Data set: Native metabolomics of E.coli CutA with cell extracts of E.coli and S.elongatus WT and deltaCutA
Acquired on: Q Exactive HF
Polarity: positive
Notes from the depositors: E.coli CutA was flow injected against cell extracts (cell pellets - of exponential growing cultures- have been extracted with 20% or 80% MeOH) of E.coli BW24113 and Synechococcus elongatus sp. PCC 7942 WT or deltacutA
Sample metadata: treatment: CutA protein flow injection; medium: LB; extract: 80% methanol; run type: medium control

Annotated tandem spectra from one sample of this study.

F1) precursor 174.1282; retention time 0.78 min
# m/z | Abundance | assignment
57.071 | 8 | C4H9+
89.964 | 11 | 
118.065 | 11 | C8H8N+
132.082 | 27 | C9H10N+
159.104 | 12 | C11H13N+•
174.128 | 100 | precursor
Which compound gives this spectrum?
Ion C12H16N+, likely [M+H]+ of C12H15N; structure open.
Possible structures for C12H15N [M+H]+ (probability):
2,2,4-Trimethyl-1,2-dihydroquinoline, CC1=CC(C)(C)Nc2ccccc21 48%
other 52%

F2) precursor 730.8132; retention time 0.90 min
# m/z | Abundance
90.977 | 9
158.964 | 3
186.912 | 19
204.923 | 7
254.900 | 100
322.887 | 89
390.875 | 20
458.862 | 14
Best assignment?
Not annotated.

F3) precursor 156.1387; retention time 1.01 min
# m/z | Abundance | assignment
55.055 | 7 | C4H7+
56.050 | 4 | C3H6N+
58.066 | 4 | C3H8N+
59.050 | 9 | C3H7O+
69.071 | 4 | C5H9+
81.071 | 8 | C6H9+
86.061 | 3 | C4H8NO+
90.984 | 2 | 
96.082 | 6 | C6H10N+
98.097 | 20 | C6H12N+
100.113 | 6 | C6H14N+
114.092 | 12 | C6H12NO+
138.128 | 7 | C9H16N+
156.139 | 100 | precursor
What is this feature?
Composition C9H18NO+; not identified further. May be an in-source fragment.

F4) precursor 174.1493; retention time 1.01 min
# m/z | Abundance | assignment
55.055 | 3 | C4H7+
56.050 | 2 | C3H6N+
58.066 | 2 | C3H8N+
59.050 | 13 | C3H7O+
69.071 | 3 | C5H9+
70.066 | 2 | C4H8N+
81.070 | 4 | C6H9+
86.061 | 1 | 
96.081 | 2 | C6H10N+
98.097 | 40 | C6H12N+
114.092 | 3 | C6H12NO+
116.107 | 13 | C6H14NO+
138.128 | 2 | C9H16N+
156.139 | 19 | C9H18NO+
174.149 | 100 | precursor
Annotation?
Composition C9H20NO2+; not identified further.

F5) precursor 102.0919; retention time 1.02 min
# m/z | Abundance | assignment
56.050 | 9 | C3H6N+
57.034 | 15 | C3H5O+
57.071 | 16 | C4H9+
59.033 | 9 | 
60.034 | 12 | 
60.045 | 91 | C2H6NO+
71.038 | 14 | 
74.061 | 28 | C3H8NO+
74.097 | 17 | C4H12N+
75.905 | 8 | 
85.029 | 9 | 
97.008 | 24 | 
102.092 | 100 | precursor
Annotation?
Composition C5H12NO+; not identified further.

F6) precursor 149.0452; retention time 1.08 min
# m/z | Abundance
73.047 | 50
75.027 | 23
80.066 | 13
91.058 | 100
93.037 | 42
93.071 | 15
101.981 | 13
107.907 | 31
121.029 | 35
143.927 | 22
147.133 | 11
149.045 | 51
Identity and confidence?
Not annotated.

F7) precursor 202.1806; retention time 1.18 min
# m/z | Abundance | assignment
57.071 | 3 | 
62.061 | 33 | C2H8NO+
85.066 | 6 | C5H9O+
102.092 | 74 | C5H12NO+
123.117 | 4 | C9H15+
146.118 | 3 | C7H16NO2+
202.181 | 100 | precursor
Identity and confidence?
Neutral formula C11H23NO2 ([M+H]+); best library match 4-Hydroxy-1-(2-hydroxyethyl)-2,2,6,6-tetramethylpiperidine, SMILES CC1(C)CC(O)CC(C)(C)N1CCO.

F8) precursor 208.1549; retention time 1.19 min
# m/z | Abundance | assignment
59.050 | 14 | C3H7O+
70.066 | 24 | C4H8N+
74.061 | 9 | C3H8NO+
74.076 | 4 | 
88.076 | 10 | C4H10NO+
131.012 | 4 | 
132.102 | 7 | C6H14NO2+
146.118 | 56 | C7H16NO2+
150.112 | 10 | C6H16NO3+
156.903 | 4 | 
184.910 | 4 | 
208.155 | 100 | precursor
Identity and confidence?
Composition C9H22NO4+; not identified further.
Possible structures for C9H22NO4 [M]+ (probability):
tris(2-hydroxyethyl)-(2-hydroxypropyl)azanium, CC(O)C[N+](CCO)(CCO)CCO 19%
other 81%

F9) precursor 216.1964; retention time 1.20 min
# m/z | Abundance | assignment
57.071 | 3 | C4H9+
76.076 | 55 | C3H10NO+
83.087 | 3 | C6H11+
84.082 | 6 | C5H10N+
85.065 | 9 | C5H9O+
116.108 | 84 | C6H14NO+
121.921 | 3 | 
123.117 | 5 | C9H15+
157.842 | 3 | 
203.913 | 3 | 
216.196 | 100 | precursor
Annotation?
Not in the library, but it fragments like 4-Hydroxy-1-(2-hydroxyethyl)-2,2,6,6-tetramethylpiperidine (CC1(C)CC(O)CC(C)(C)N1CCO) offset by +14.0157 = +CH2. Formula C12H25NO2, [M+H]+. The scaffold is a hypothesis.

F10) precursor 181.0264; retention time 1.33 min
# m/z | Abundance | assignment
55.055 | 10 | C4H7+
65.039 | 1 | C5H5+
71.050 | 8 | C4H7O+
83.050 | 28 | C5H7O+
98.985 | 9 | H4O4P+
138.986 | 1 | 
151.016 | 6 | C4H8O4P+
157.949 | 2 | 
181.026 | 100 | precursor
What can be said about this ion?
Composition C5H10O5P+; not identified further.
Possible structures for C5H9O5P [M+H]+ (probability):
O=P12OCC(CO)(CO1)CO2 31%
O=P1(O)OCC2(COC2)CO1 (in silico) 6%
other 63%

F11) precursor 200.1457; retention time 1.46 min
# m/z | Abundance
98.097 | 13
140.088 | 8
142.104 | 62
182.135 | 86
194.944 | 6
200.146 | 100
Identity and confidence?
[M+H]+, C9H18BNO3, CC1CN2CC(C)OB(O1)OC(C)C2, Triisopropanolamine borate [level 2]

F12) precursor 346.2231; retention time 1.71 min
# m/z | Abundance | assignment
62.061 | 6 | C2H8NO+
81.070 | 8 | C6H9+
84.081 | 4 | 
102.092 | 100 | C5H12NO+
123.117 | 19 | C9H15+
128.107 | 4 | C7H14NO+
145.049 | 3 | 
346.224 | 15 | precursor
What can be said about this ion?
Ion C17H32NO6+, likely [M+H]+ of C17H31NO6; structure open.
Possible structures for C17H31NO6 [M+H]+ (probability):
CC1(C)CC(OC(=O)CCC(=O)OCCO)CC(C)(C)N1CCO (in silico) 16%
CC1(C)CC(OCCOC(=O)CCC(=O)O)CC(C)(C)N1CCO (in silico) 5%
other 79%
